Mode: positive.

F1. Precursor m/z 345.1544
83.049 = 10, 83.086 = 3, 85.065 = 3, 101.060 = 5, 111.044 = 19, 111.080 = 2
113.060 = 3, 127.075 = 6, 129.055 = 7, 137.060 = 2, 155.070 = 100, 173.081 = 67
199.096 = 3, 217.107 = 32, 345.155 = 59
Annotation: The ion is C16H25O8+. Confidence 0.99. Observed at 459 s.
Annotated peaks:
- 83.049: C5H7O+
- 101.060: C5H9O2+
- 111.044: C6H7O2+
- 127.075: C7H11O2+
- 129.055: C6H9O3+
- 155.070: C8H11O3+ (loss of C8H14O5)
- 173.081: C8H13O4+ (loss of C8H12O4)
- 217.107: C10H17O5+ (loss of C6H8O3)
- 345.155: precursor

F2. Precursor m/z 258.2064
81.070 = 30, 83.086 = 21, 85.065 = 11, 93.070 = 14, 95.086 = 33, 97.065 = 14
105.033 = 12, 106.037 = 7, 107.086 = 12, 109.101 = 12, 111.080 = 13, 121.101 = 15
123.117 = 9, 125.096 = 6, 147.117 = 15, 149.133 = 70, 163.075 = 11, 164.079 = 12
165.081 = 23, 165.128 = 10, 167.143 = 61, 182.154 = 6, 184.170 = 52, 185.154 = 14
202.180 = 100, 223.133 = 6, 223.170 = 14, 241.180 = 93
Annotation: The ion is C14H28NO3+. Confidence 0.99. Observed at 459 s.
Annotated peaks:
- 81.070: C6H9+ (loss of C8H19NO3)
- 83.086: C6H11+ (loss of C8H17NO3)
- 85.065: C5H9O+ (loss of C9H19NO2)
- 93.070: C7H9+ (loss of C7H19NO3)
- 95.086: C7H11+ (loss of C7H17NO3)
- 97.065: C6H9O+ (loss of C8H19NO2)
- 105.033: C7H5O+ (loss of C7H23NO2)
- 107.086: C8H11+ (loss of C6H17NO3)
- 109.101: C8H13+ (loss of C6H15NO3)
- 111.080: C7H11O+ (loss of C7H17NO2)
- 121.101: C9H13+ (loss of C5H15NO3)
- 123.117: C9H15+ (loss of C5H13NO3)
- 125.096: C8H13O+ (loss of C6H15NO2)
- 147.117: C11H15+ (loss of C3H13NO3)
- 149.133: C11H17+ (loss of C3H11NO3)
- 165.128: C11H17O+ (loss of C3H11NO2)
- 167.143: C11H19O+ (loss of C3H9NO2)
- 182.154: C11H20NO+ (loss of C3H8O2)
- 184.170: C11H22NO+ (loss of C3H6O2)
- 185.154: C11H21O2+ (loss of C3H7NO)
- 202.180: C11H24NO2+ (loss of C3H4O)
- 223.170: C14H23O2+ (loss of H2O + NH3)
- 241.180: C14H25O3+ (loss of NH3)

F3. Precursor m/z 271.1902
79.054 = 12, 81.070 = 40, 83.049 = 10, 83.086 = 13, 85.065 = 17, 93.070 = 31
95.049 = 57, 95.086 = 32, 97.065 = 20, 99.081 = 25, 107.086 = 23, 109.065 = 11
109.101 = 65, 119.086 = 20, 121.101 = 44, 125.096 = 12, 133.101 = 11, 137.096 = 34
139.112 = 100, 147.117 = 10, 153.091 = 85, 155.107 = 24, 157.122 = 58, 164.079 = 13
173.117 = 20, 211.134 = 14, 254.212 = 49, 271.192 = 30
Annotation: The ion is C15H27O4+. Confidence 1.00. Observed at 459 s.
Annotated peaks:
- 79.054: C6H7+ (loss of C9H20O4)
- 81.070: C6H9+ (loss of C9H18O4)
- 83.049: C5H7O+ (loss of C10H20O3)
- 83.086: C6H11+ (loss of C9H16O4)
- 85.065: C5H9O+ (loss of C10H18O3)
- 93.070: C7H9+ (loss of C8H18O4)
- 95.049: C6H7O+ (loss of C9H20O3)
- 95.086: C7H11+ (loss of C8H16O4)
- 97.065: C6H9O+ (loss of C9H18O3)
- 99.081: C6H11O+ (loss of C9H16O3)
- 107.086: C8H11+ (loss of C7H16O4)
- 109.065: C7H9O+ (loss of C8H18O3)
- 109.101: C8H13+ (loss of C7H14O4)
- 119.086: C9H11+ (loss of C6H16O4)
- 121.101: C9H13+ (loss of C6H14O4)
- 125.096: C8H13O+ (loss of C7H14O3)
- 133.101: C10H13+ (loss of C5H14O4)
- 137.096: C9H13O+ (loss of C6H14O3)
- 139.112: C9H15O+ (loss of C6H12O3)
- 147.117: C11H15+ (loss of C4H12O4)
- 153.091: C9H13O2+ (loss of C6H14O2)
- 155.107: C9H15O2+ (loss of C6H12O2)
- 157.122: C9H17O2+ (loss of C6H10O2)
- 173.117: C9H17O3+ (loss of C6H10O)
- 211.134: C12H19O3+ (loss of C3H8O)
- 271.192: precursor

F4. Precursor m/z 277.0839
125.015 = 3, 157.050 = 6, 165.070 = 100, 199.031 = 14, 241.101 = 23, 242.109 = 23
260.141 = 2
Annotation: Not annotated. Observed at 460 s.

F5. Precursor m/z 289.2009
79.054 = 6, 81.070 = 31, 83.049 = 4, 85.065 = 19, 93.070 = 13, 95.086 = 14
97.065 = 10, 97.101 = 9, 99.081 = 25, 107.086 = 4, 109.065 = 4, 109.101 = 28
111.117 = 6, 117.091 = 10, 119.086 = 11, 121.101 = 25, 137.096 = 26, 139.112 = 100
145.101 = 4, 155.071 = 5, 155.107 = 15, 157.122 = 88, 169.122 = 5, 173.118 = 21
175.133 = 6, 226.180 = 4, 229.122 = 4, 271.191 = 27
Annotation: The ion is C15H29O5+. Confidence 0.98. Observed at 460 s.
Annotated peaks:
- 79.054: C6H7+
- 81.070: C6H9+
- 83.049: C5H7O+
- 85.065: C5H9O+
- 93.070: C7H9+ (loss of C8H20O5)
- 95.086: C7H11+ (loss of C8H18O5)
- 97.065: C6H9O+ (loss of C9H20O4)
- 97.101: C7H13+ (loss of C8H16O5)
- 99.081: C6H11O+ (loss of C9H18O4)
- 109.065: C7H9O+ (loss of C8H20O4)
- 109.101: C8H13+ (loss of C7H16O5)
- 111.117: C8H15+ (loss of C7H14O5)
- 117.091: C6H13O2+ (loss of C9H16O3)
- 119.086: C9H11+ (loss of C6H18O5)
- 121.101: C9H13+ (loss of C6H16O5)
- 137.096: C9H13O+ (loss of C6H16O4)
- 139.112: C9H15O+ (loss of C6H14O4)
- 155.071: C8H11O3+ (loss of C7H18O2)
- 155.107: C9H15O2+ (loss of C6H14O3)
- 157.122: C9H17O2+ (loss of C6H12O3)
- 169.122: C10H17O2+ (loss of C5H12O3)
- 173.118: C9H17O3+ (loss of C6H12O2)
- 175.133: C9H19O3+ (loss of C6H10O2)
- 271.191: C15H27O4+ (loss of H2O)

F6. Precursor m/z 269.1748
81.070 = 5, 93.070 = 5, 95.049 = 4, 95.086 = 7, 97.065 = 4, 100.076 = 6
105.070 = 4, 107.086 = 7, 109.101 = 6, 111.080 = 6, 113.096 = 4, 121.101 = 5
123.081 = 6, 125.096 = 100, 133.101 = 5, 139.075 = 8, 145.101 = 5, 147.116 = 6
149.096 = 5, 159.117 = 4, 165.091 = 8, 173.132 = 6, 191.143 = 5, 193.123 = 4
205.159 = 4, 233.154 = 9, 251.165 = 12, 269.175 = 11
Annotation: The ion is C15H25O4+. Confidence 1.00. Observed at 461 s.
Annotated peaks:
- 81.070: C6H9+ (loss of C9H16O4)
- 93.070: C7H9+ (loss of C8H16O4)
- 95.086: C7H11+ (loss of C8H14O4)
- 97.065: C6H9O+ (loss of C9H16O3)
- 107.086: C8H11+ (loss of C7H14O4)
- 109.101: C8H13+ (loss of C7H12O4)
- 111.080: C7H11O+ (loss of C8H14O3)
- 113.096: C7H13O+ (loss of C8H12O3)
- 121.101: C9H13+ (loss of C6H12O4)
- 123.081: C8H11O+ (loss of C7H14O3)
- 125.096: C8H13O+ (loss of C7H12O3)
- 133.101: C10H13+ (loss of C5H12O4)
- 139.075: C8H11O2+ (loss of C7H14O2)
- 145.101: C11H13+ (loss of C4H12O4)
- 147.116: C11H15+ (loss of C4H10O4)
- 149.096: C10H13O+ (loss of C5H12O3)
- 159.117: C12H15+ (loss of C3H10O4)
- 165.091: C10H13O2+ (loss of C5H12O2)
- 173.132: C13H17+ (loss of C2H8O4)
- 191.143: C13H19O+ (loss of C2H6O3)
- 205.159: C14H21O+ (loss of CH2O2 + H2O)
- 233.154: C15H21O2+ (loss of 2 H2O)
- 251.165: C15H23O3+ (loss of H2O)
- 269.175: precursor

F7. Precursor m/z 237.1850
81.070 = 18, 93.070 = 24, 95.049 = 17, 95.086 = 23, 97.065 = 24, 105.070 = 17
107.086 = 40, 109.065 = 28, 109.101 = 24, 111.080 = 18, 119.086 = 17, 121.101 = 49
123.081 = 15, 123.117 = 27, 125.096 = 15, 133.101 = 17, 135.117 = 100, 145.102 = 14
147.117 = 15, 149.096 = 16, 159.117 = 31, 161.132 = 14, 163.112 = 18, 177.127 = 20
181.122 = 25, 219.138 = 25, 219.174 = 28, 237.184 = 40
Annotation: The ion is C15H25O2+. Confidence 1.00. Observed at 462 s.
Annotated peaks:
- 81.070: C6H9+ (loss of C9H16O2)
- 93.070: C7H9+ (loss of C8H16O2)
- 95.049: C6H7O+ (loss of C9H18O)
- 95.086: C7H11+ (loss of C8H14O2)
- 97.065: C6H9O+ (loss of C9H16O)
- 105.070: C8H9+ (loss of C7H16O2)
- 107.086: C8H11+ (loss of C7H14O2)
- 109.065: C7H9O+ (loss of C8H16O)
- 109.101: C8H13+ (loss of C7H12O2)
- 111.080: C7H11O+ (loss of C8H14O)
- 119.086: C9H11+ (loss of C6H14O2)
- 121.101: C9H13+ (loss of C6H12O2)
- 123.081: C8H11O+ (loss of C7H14O)
- 123.117: C9H15+ (loss of C6H10O2)
- 125.096: C8H13O+ (loss of C7H12O)
- 133.101: C10H13+ (loss of C5H12O2)
- 135.117: C10H15+ (loss of C5H10O2)
- 147.117: C11H15+ (loss of C4H10O2)
- 149.096: C10H13O+ (loss of C5H12O)
- 159.117: C12H15+ (loss of C3H10O2)
- 161.132: C12H17+ (loss of C3H8O2)
- 163.112: C11H15O+ (loss of C4H10O)
- 177.127: C12H17O+ (loss of C3H8O)
- 181.122: C11H17O2+ (loss of C4H8)
- 219.174: C15H23O+ (loss of H2O)
- 237.184: precursor

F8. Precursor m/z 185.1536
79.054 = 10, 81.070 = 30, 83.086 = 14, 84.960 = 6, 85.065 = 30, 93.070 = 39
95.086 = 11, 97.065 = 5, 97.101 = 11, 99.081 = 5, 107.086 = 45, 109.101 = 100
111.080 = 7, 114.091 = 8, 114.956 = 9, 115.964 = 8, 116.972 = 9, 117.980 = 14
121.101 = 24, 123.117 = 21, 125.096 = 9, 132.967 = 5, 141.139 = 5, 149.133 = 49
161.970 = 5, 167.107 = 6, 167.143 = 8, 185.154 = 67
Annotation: Ion C11H21O2+, likely [M+H]+ of C11H20O2; structure open. Confidence 0.89. Observed at 463 s.
Annotated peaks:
- 79.054: C6H7+ (loss of C5H14O2)
- 81.070: C6H9+ (loss of C5H12O2)
- 83.086: C6H11+ (loss of C5H10O2)
- 85.065: C5H9O+ (loss of C6H12O)
- 93.070: C7H9+ (loss of C4H12O2)
- 95.086: C7H11+ (loss of C4H10O2)
- 97.065: C6H9O+ (loss of C5H12O)
- 97.101: C7H13+ (loss of C4H8O2)
- 99.081: C6H11O+ (loss of C5H10O)
- 107.086: C8H11+ (loss of C3H10O2)
- 109.101: C8H13+ (loss of C3H8O2)
- 111.080: C7H11O+ (loss of C4H10O)
- 121.101: C9H13+ (loss of C2H8O2)
- 123.117: C9H15+ (loss of C2H6O2)
- 125.096: C8H13O+ (loss of C3H8O)
- 149.133: C11H17+ (loss of 2 H2O)
- 167.143: C11H19O+ (loss of H2O)
- 185.154: precursor

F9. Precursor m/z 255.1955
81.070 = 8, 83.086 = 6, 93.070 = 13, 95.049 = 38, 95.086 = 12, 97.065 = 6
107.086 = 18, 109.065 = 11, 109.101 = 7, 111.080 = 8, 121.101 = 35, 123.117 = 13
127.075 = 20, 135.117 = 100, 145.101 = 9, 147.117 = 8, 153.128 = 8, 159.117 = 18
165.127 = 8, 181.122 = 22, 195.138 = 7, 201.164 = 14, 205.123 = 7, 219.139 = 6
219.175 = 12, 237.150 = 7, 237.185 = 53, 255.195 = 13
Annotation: Ion C15H27O3+, likely [M+H]+ of C15H26O3; structure open. Confidence 0.91. Observed at 463 s.
Annotated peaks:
- 81.070: C6H9+ (loss of C9H18O3)
- 83.086: C6H11+ (loss of C9H16O3)
- 93.070: C7H9+ (loss of C8H18O3)
- 95.049: C6H7O+ (loss of C9H20O2)
- 95.086: C7H11+ (loss of C8H16O3)
- 97.065: C6H9O+ (loss of C9H18O2)
- 107.086: C8H11+ (loss of C7H16O3)
- 109.065: C7H9O+ (loss of C8H18O2)
- 109.101: C8H13+ (loss of C7H14O3)
- 111.080: C7H11O+ (loss of C8H16O2)
- 121.101: C9H13+ (loss of C6H14O3)
- 123.117: C9H15+ (loss of C6H12O3)
- 127.075: C7H11O2+ (loss of C8H16O)
- 135.117: C10H15+ (loss of C5H12O3)
- 153.128: C10H17O+ (loss of C5H10O2)
- 159.117: C12H15+ (loss of C3H12O3)
- 165.127: C11H17O+ (loss of C4H10O2)
- 181.122: C11H17O2+ (loss of C4H10O)
- 195.138: C12H19O2+ (loss of C3H8O)
- 201.164: C15H21+ (loss of 3 H2O)
- 219.175: C15H23O+ (loss of 2 H2O)
- 237.185: C15H25O2+ (loss of H2O)
- 255.195: precursor

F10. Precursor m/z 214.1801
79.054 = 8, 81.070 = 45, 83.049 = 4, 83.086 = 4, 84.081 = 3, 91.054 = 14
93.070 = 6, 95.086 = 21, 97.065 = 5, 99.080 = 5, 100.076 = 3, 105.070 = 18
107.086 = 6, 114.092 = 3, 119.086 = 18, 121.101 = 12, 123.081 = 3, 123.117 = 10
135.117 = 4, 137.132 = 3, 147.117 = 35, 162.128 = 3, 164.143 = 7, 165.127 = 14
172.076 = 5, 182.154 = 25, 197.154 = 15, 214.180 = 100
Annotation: The ion is C12H24NO2+. Confidence 1.00. Observed at 465 s.
Annotated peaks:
- 79.054: C6H7+ (loss of C6H17NO2)
- 81.070: C6H9+ (loss of C6H15NO2)
- 83.049: C5H7O+ (loss of C7H17NO)
- 83.086: C6H11+ (loss of C6H13NO2)
- 84.081: C5H10N+ (loss of C7H14O2)
- 91.054: C7H7+ (loss of C5H17NO2)
- 93.070: C7H9+ (loss of C5H15NO2)
- 95.086: C7H11+ (loss of C5H13NO2)
- 97.065: C6H9O+ (loss of C6H15NO)
- 99.080: C6H11O+ (loss of C6H13NO)
- 100.076: C5H10NO+ (loss of C7H14O)
- 105.070: C8H9+ (loss of C4H15NO2)
- 107.086: C8H11+ (loss of C4H13NO2)
- 114.092: C6H12NO+ (loss of C6H12O)
- 119.086: C9H11+ (loss of C3H13NO2)
- 121.101: C9H13+ (loss of C3H11NO2)
- 123.117: C9H15+ (loss of C3H9NO2)
- 135.117: C10H15+ (loss of C2H9NO2)
- 137.132: C10H17+ (loss of C2H7NO2)
- 147.117: C11H15+ (loss of CH9NO2)
- 162.128: C11H16N+ (loss of CH8O2)
- 164.143: C11H18N+ (loss of CH6O2)
- 165.127: C11H17O+ (loss of CH7NO)
- 182.154: C11H20NO+ (loss of CH4O)
- 197.154: C12H21O2+ (loss of NH3)
- 214.180: precursor

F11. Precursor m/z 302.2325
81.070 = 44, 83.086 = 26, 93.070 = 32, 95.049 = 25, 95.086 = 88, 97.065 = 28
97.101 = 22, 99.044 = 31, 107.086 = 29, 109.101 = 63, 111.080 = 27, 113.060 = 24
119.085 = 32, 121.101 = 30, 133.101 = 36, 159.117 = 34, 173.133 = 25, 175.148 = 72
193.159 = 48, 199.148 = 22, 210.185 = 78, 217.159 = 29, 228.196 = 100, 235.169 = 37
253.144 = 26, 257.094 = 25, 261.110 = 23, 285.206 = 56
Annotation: The ion is C16H32NO4+. Confidence 0.90. Observed at 467 s.
Annotated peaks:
- 81.070: C6H9+
- 83.086: C6H11+
- 93.070: C7H9+
- 95.049: C6H7O+
- 95.086: C7H11+
- 97.065: C6H9O+
- 97.101: C7H13+
- 99.044: C5H7O2+
- 107.086: C8H11+ (loss of C8H21NO4)
- 109.101: C8H13+ (loss of C8H19NO4)
- 111.080: C7H11O+ (loss of C9H21NO3)
- 113.060: C6H9O2+ (loss of C10H23NO2)
- 119.085: C9H11+ (loss of C7H21NO4)
- 121.101: C9H13+ (loss of C7H19NO4)
- 133.101: C10H13+ (loss of C6H19NO4)
- 159.117: C12H15+ (loss of C4H17NO4)
- 173.133: C13H17+ (loss of C3H15NO4)
- 175.148: C13H19+ (loss of C3H13NO4)
- 193.159: C13H21O+ (loss of C3H11NO3)
- 199.148: C15H19+ (loss of CH13NO4)
- 210.185: C13H24NO+ (loss of C3H8O3)
- 217.159: C15H21O+ (loss of CH11NO3)
- 228.196: C13H26NO2+ (loss of C3H6O2)
- 235.169: C15H23O2+ (loss of CH9NO2)
- 285.206: C16H29O4+ (loss of NH3)

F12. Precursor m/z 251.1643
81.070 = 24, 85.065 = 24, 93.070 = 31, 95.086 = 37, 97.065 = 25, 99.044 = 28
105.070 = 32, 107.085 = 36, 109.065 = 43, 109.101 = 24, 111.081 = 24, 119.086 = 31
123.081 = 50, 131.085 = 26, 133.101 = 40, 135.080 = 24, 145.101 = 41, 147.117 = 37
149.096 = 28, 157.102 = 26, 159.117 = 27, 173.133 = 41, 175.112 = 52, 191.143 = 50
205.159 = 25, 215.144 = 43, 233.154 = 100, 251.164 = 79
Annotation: Ion C15H23O3+, likely [M+H]+ of C15H22O3; structure open. Confidence 0.79. Observed at 468 s.
Annotated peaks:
- 81.070: C6H9+ (loss of C9H14O3)
- 85.065: C5H9O+ (loss of C10H14O2)
- 93.070: C7H9+ (loss of C8H14O3)
- 95.086: C7H11+ (loss of C8H12O3)
- 97.065: C6H9O+ (loss of C9H14O2)
- 99.044: C5H7O2+ (loss of C10H16O)
- 105.070: C8H9+ (loss of C7H14O3)
- 107.085: C8H11+ (loss of C7H12O3)
- 109.065: C7H9O+ (loss of C8H14O2)
- 109.101: C8H13+ (loss of C7H10O3)
- 111.081: C7H11O+ (loss of C8H12O2)
- 119.086: C9H11+ (loss of C6H12O3)
- 123.081: C8H11O+ (loss of C7H12O2)
- 131.085: C10H11+ (loss of C5H12O3)
- 133.101: C10H13+ (loss of C5H10O3)
- 135.080: C9H11O+ (loss of C6H12O2)
- 145.101: C11H13+ (loss of C4H10O3)
- 147.117: C11H15+ (loss of C4H8O3)
- 149.096: C10H13O+ (loss of C5H10O2)
- 157.102: C12H13+ (loss of C3H10O3)
- 159.117: C12H15+ (loss of C3H8O3)
- 173.133: C13H17+ (loss of C2H6O3)
- 175.112: C12H15O+ (loss of C3H8O2)
- 191.143: C13H19O+ (loss of C2H4O2)
- 205.159: C14H21O+ (loss of CH2O2)
- 215.144: C15H19O+ (loss of 2 H2O)
- 233.154: C15H21O2+ (loss of H2O)
- 251.164: precursor

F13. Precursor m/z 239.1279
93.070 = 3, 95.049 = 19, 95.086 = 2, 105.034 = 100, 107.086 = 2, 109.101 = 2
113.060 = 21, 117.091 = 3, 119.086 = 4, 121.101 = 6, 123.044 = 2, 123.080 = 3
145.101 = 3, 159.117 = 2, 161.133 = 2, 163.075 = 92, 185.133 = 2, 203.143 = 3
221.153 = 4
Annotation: Ion C13H19O4+, likely [M+H]+ of C13H18O4; structure open. Class: Benzene and substituted derivatives. Confidence 0.99. Observed at 469 s.
Annotated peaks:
- 95.049: C6H7O+ (loss of C7H12O3)
- 105.034: C7H5O+ (loss of C6H14O3)
- 113.060: C6H9O2+ (loss of C7H10O2)
- 121.101: C9H13+ (loss of C4H6O4)
- 163.075: C10H11O2+ (loss of C3H8O2)

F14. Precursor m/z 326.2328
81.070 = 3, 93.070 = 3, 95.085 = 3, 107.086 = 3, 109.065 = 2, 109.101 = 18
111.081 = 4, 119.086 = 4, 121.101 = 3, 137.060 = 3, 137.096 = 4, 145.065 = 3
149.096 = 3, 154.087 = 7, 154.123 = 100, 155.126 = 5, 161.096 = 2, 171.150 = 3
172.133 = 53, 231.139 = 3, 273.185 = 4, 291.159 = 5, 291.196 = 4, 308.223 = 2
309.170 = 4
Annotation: The ion is C18H32NO4+. Confidence 1.00. Observed at 470 s.
Annotated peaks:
- 109.101: C8H13+
- 111.081: C7H11O+
- 137.096: C9H13O+ (loss of C9H19NO3)
- 154.087: C8H12NO2+ (loss of C10H20O2)
- 154.123: C9H16NO+ (loss of C9H16O3)
- 172.133: C9H18NO2+ (loss of C9H14O2)
- 273.185: C18H25O2+ (loss of 2 H2O + NH3)
- 291.196: C18H27O3+ (loss of H2O + NH3)

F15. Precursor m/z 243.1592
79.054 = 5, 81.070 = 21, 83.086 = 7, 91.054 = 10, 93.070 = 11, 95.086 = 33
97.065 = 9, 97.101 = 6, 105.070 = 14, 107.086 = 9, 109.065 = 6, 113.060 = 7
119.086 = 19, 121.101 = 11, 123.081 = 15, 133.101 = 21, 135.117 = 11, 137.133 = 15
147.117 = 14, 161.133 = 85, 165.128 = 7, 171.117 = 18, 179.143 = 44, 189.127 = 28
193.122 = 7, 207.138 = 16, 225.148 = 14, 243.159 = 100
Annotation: The ion is C13H23O4+. Confidence 1.00. Observed at 472 s.
Annotated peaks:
- 79.054: C6H7+ (loss of C7H16O4)
- 81.070: C6H9+ (loss of C7H14O4)
- 83.086: C6H11+ (loss of C7H12O4)
- 91.054: C7H7+ (loss of C6H16O4)
- 93.070: C7H9+ (loss of C6H14O4)
- 95.086: C7H11+ (loss of C6H12O4)
- 97.065: C6H9O+ (loss of C7H14O3)
- 97.101: C7H13+ (loss of C6H10O4)
- 105.070: C8H9+ (loss of C5H14O4)
- 107.086: C8H11+ (loss of C5H12O4)
- 109.065: C7H9O+ (loss of C6H14O3)
- 113.060: C6H9O2+ (loss of C7H14O2)
- 119.086: C9H11+ (loss of C4H12O4)
- 121.101: C9H13+ (loss of C4H10O4)
- 123.081: C8H11O+ (loss of C5H12O3)
- 133.101: C10H13+ (loss of C3H10O4)
- 135.117: C10H15+ (loss of C3H8O4)
- 137.133: C10H17+ (loss of C3H6O4)
- 147.117: C11H15+ (loss of C2H8O4)
- 161.133: C12H17+ (loss of CH6O4)
- 165.128: C11H17O+ (loss of C2H6O3)
- 171.117: C13H15+ (loss of H8O4)
- 179.143: C12H19O+ (loss of CH2O2 + H2O)
- 189.127: C13H17O+ (loss of 3 H2O)
- 193.122: C12H17O2+ (loss of CH6O2)
- 207.138: C13H19O2+ (loss of 2 H2O)
- 225.148: C13H21O3+ (loss of H2O)
- 243.159: precursor

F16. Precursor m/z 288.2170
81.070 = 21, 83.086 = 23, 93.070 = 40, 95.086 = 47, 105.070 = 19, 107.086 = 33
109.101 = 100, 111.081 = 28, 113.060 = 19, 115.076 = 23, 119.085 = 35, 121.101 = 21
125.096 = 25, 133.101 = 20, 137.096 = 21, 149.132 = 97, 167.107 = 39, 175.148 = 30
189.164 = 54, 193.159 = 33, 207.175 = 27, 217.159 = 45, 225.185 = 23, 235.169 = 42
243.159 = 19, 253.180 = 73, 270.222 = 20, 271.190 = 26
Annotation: The ion is C15H30NO4+. Confidence 1.00. Observed at 472 s.
Annotated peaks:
- 81.070: C6H9+
- 83.086: C6H11+
- 93.070: C7H9+ (loss of C8H21NO4)
- 95.086: C7H11+ (loss of C8H19NO4)
- 105.070: C8H9+ (loss of C7H21NO4)
- 107.086: C8H11+ (loss of C7H19NO4)
- 109.101: C8H13+ (loss of C7H17NO4)
- 111.081: C7H11O+ (loss of C8H19NO3)
- 113.060: C6H9O2+ (loss of C9H21NO2)
- 115.076: C6H11O2+ (loss of C9H19NO2)
- 119.085: C9H11+ (loss of C6H19NO4)
- 121.101: C9H13+ (loss of C6H17NO4)
- 125.096: C8H13O+ (loss of C7H17NO3)
- 133.101: C10H13+ (loss of C5H17NO4)
- 137.096: C9H13O+ (loss of C6H17NO3)
- 149.132: C11H17+ (loss of C4H13NO4)
- 175.148: C13H19+ (loss of C2H11NO4)
- 189.164: C14H21+ (loss of CH9NO4)
- 193.159: C13H21O+ (loss of C2H9NO3)
- 207.175: C14H23O+ (loss of CH7NO3)
- 217.159: C15H21O+ (loss of H9NO3)
- 225.185: C14H25O2+ (loss of CH5NO2)
- 235.169: C15H23O2+ (loss of 2 H2O + NH3)
- 243.159: C13H23O4+ (loss of C2H7N)
- 253.180: C15H25O3+ (loss of H2O + NH3)
- 271.190: C15H27O4+ (loss of NH3)

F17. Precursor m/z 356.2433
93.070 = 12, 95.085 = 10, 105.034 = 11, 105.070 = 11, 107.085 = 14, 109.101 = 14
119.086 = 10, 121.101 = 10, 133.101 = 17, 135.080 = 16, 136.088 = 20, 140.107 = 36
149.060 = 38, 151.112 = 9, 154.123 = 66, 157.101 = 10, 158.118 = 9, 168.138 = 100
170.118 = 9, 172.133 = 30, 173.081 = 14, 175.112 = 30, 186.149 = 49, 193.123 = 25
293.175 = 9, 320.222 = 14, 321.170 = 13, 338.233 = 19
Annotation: Ion C19H34NO5+, likely [M+H]+ of C19H33NO5; structure open. Confidence 0.71. Observed at 473 s.
Annotated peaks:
- 93.070: C7H9+
- 95.085: C7H11+
- 105.034: C7H5O+
- 105.070: C8H9+
- 107.085: C8H11+
- 109.101: C8H13+
- 119.086: C9H11+
- 121.101: C9H13+
- 133.101: C10H13+
- 135.080: C9H11O+
- 136.088: C9H12O+•
- 140.107: C8H14NO+
- 149.060: C9H9O2+
- 151.112: C10H15O+
- 154.123: C9H16NO+
- 157.101: C12H13+ (loss of C7H21NO5)
- 158.118: C8H16NO2+ (loss of C11H18O3)
- 168.138: C10H18NO+ (loss of C9H16O4)
- 170.118: C9H16NO2+ (loss of C10H18O3)
- 172.133: C9H18NO2+ (loss of C10H16O3)
- 173.081: C8H13O4+ (loss of C11H21NO)
- 175.112: C12H15O+ (loss of C7H19NO4)
- 186.149: C10H20NO2+ (loss of C9H14O3)
- 193.123: C12H17O2+ (loss of C7H17NO3)
- 293.175: C17H25O4+ (loss of C2H9NO)
- 320.222: C19H30NO3+ (loss of 2 H2O)
- 338.233: C19H32NO4+ (loss of H2O)

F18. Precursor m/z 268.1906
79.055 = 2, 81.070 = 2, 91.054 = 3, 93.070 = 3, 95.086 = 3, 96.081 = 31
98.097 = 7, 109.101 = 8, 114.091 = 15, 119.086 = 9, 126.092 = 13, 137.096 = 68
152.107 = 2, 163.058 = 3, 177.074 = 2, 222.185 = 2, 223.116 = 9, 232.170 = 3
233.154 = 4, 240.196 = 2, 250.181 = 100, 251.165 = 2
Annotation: The ion is C15H26NO3+. Confidence 1.00. Observed at 481 s.
Annotated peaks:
- 96.081: C6H10N+ (loss of C9H16O3)
- 98.097: C6H12N+ (loss of C9H14O3)
- 109.101: C8H13+ (loss of C7H13NO3)
- 114.091: C6H12NO+ (loss of C9H14O2)
- 119.086: C9H11+ (loss of C6H15NO3)
- 126.092: C7H12NO+ (loss of C8H14O2)
- 137.096: C9H13O+ (loss of C6H13NO2)
- 233.154: C15H21O2+ (loss of H2O + NH3)
- 250.181: C15H24NO2+ (loss of H2O)
Possible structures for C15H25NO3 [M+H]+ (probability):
- 2-[1-[(2-oxoazepan-1-yl)methyl]cyclohexyl]acetic acid, O=C(O)CC1(CN2CCCCCC2=O)CCCCC1 (0.25)
- other (0.75)

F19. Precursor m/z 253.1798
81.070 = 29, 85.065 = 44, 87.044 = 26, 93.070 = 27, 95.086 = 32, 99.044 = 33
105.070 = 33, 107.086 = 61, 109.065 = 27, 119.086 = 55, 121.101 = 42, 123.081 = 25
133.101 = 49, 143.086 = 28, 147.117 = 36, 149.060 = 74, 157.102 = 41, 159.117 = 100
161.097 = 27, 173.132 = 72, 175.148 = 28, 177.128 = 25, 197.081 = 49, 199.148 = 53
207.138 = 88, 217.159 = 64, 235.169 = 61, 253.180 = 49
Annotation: The ion is C15H25O3+. Confidence 1.00. Observed at 482 s.
Annotated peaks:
- 81.070: C6H9+ (loss of C9H16O3)
- 85.065: C5H9O+ (loss of C10H16O2)
- 87.044: C4H7O2+ (loss of C11H18O)
- 93.070: C7H9+ (loss of C8H16O3)
- 95.086: C7H11+ (loss of C8H14O3)
- 99.044: C5H7O2+ (loss of C10H18O)
- 105.070: C8H9+ (loss of C7H16O3)
- 107.086: C8H11+ (loss of C7H14O3)
- 109.065: C7H9O+ (loss of C8H16O2)
- 119.086: C9H11+ (loss of C6H14O3)
- 121.101: C9H13+ (loss of C6H12O3)
- 123.081: C8H11O+ (loss of C7H14O2)
- 133.101: C10H13+ (loss of C5H12O3)
- 147.117: C11H15+ (loss of C4H10O3)
- 157.102: C12H13+ (loss of C3H12O3)
- 159.117: C12H15+ (loss of C3H10O3)
- 173.132: C13H17+ (loss of C2H8O3)
- 175.148: C13H19+ (loss of C2H6O3)
- 177.128: C12H17O+ (loss of C3H8O2)
- 199.148: C15H19+ (loss of 3 H2O)
- 207.138: C13H19O2+ (loss of C2H6O)
- 217.159: C15H21O+ (loss of 2 H2O)
- 235.169: C15H23O2+ (loss of H2O)
- 253.180: precursor

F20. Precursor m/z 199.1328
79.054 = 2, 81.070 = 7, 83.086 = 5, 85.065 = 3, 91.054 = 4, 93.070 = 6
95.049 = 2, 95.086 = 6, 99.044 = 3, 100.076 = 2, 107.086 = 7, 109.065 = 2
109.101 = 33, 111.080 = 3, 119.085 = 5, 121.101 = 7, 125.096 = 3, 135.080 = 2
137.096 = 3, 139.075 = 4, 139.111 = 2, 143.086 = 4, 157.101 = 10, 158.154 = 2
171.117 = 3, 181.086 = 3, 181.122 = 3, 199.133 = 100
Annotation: The ion is C11H19O3+. Confidence 1.00. Observed at 483 s.
Annotated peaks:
- 79.054: C6H7+ (loss of C5H12O3)
- 81.070: C6H9+ (loss of C5H10O3)
- 83.086: C6H11+ (loss of C5H8O3)
- 85.065: C5H9O+ (loss of C6H10O2)
- 91.054: C7H7+ (loss of C4H12O3)
- 93.070: C7H9+ (loss of C4H10O3)
- 95.049: C6H7O+ (loss of C5H12O2)
- 95.086: C7H11+ (loss of C4H8O3)
- 99.044: C5H7O2+ (loss of C6H12O)
- 107.086: C8H11+ (loss of C3H8O3)
- 109.065: C7H9O+ (loss of C4H10O2)
- 109.101: C8H13+ (loss of C3H6O3)
- 111.080: C7H11O+ (loss of C4H8O2)
- 119.085: C9H11+ (loss of C2H8O3)
- 121.101: C9H13+ (loss of C2H6O3)
- 125.096: C8H13O+ (loss of C3H6O2)
- 135.080: C9H11O+ (loss of C2H8O2)
- 137.096: C9H13O+ (loss of C2H6O2)
- 139.075: C8H11O2+ (loss of C3H8O)
- 139.111: C9H15O+ (loss of C2H4O2)
- 181.122: C11H17O2+ (loss of H2O)
- 199.133: precursor

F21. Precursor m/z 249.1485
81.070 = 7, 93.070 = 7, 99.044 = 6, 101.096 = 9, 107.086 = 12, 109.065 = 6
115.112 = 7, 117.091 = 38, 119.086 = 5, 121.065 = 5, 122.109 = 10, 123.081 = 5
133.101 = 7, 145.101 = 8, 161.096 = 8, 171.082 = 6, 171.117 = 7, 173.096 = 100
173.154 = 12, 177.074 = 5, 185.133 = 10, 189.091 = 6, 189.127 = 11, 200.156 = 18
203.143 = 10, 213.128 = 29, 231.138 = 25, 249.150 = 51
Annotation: The ion is C15H21O3+. Confidence 1.00. Observed at 484 s.
Annotated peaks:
- 81.070: C6H9+ (loss of C9H12O3)
- 93.070: C7H9+ (loss of C8H12O3)
- 99.044: C5H7O2+ (loss of C10H14O)
- 101.096: C6H13O+ (loss of C9H8O2)
- 107.086: C8H11+ (loss of C7H10O3)
- 109.065: C7H9O+ (loss of C8H12O2)
- 115.112: C7H15O+ (loss of C8H6O2)
- 117.091: C6H13O2+ (loss of C9H8O)
- 119.086: C9H11+ (loss of C6H10O3)
- 121.065: C8H9O+ (loss of C7H12O2)
- 123.081: C8H11O+ (loss of C7H10O2)
- 133.101: C10H13+ (loss of C5H8O3)
- 145.101: C11H13+ (loss of C4H8O3)
- 161.096: C11H13O+ (loss of C4H8O2)
- 171.117: C13H15+ (loss of C2H6O3)
- 173.096: C12H13O+ (loss of C3H8O2)
- 185.133: C14H17+ (loss of CH2O2 + H2O)
- 189.091: C12H13O2+ (loss of C3H8O)
- 189.127: C13H17O+ (loss of C2H4O2)
- 203.143: C14H19O+ (loss of CH2O2)
- 213.128: C15H17O+ (loss of 2 H2O)
- 231.138: C15H19O2+ (loss of H2O)
- 249.150: precursor

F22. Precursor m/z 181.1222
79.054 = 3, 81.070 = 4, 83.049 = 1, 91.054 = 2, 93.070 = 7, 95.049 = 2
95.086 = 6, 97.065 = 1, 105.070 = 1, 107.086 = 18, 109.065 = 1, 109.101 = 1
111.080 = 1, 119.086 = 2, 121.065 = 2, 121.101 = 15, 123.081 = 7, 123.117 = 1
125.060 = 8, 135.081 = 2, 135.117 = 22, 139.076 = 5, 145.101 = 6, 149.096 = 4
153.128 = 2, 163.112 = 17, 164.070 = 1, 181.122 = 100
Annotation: Neutral formula C11H16O2 ([M+H]+); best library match Dihydroactinidiolide, SMILES CC1(C)CCCC2(C)OC(=O)C=C12. Observed at 484 s.
Annotated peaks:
- 79.054: C6H7+ (loss of C5H10O2)
- 81.070: C6H9+ (loss of C5H8O2)
- 91.054: C7H7+ (loss of C4H10O2)
- 93.070: C7H9+ (loss of C4H8O2)
- 95.086: C7H11+ (loss of C4H6O2)
- 97.065: C6H9O+ (loss of C5H8O)
- 105.070: C8H9+ (loss of C3H8O2)
- 107.086: C8H11+ (loss of C3H6O2)
- 109.101: C8H13+ (loss of C3H4O2)
- 119.086: C9H11+ (loss of C2H6O2)
- 121.065: C8H9O+ (loss of C3H8O)
- 121.101: C9H13+ (loss of C2H4O2)
- 123.081: C8H11O+ (loss of C3H6O)
- 125.060: C7H9O2+ (loss of C4H8)
- 135.117: C10H15+ (loss of CH2O2)
- 139.076: C8H11O2+ (loss of C3H6)
- 145.101: C11H13+ (loss of 2 H2O)
- 153.128: C10H17O+ (loss of CO)
- 163.112: C11H15O+ (loss of H2O)
- 181.122: precursor

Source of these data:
Source given for the study: environmental samples
Mass spectrometer: Q Exactive
Study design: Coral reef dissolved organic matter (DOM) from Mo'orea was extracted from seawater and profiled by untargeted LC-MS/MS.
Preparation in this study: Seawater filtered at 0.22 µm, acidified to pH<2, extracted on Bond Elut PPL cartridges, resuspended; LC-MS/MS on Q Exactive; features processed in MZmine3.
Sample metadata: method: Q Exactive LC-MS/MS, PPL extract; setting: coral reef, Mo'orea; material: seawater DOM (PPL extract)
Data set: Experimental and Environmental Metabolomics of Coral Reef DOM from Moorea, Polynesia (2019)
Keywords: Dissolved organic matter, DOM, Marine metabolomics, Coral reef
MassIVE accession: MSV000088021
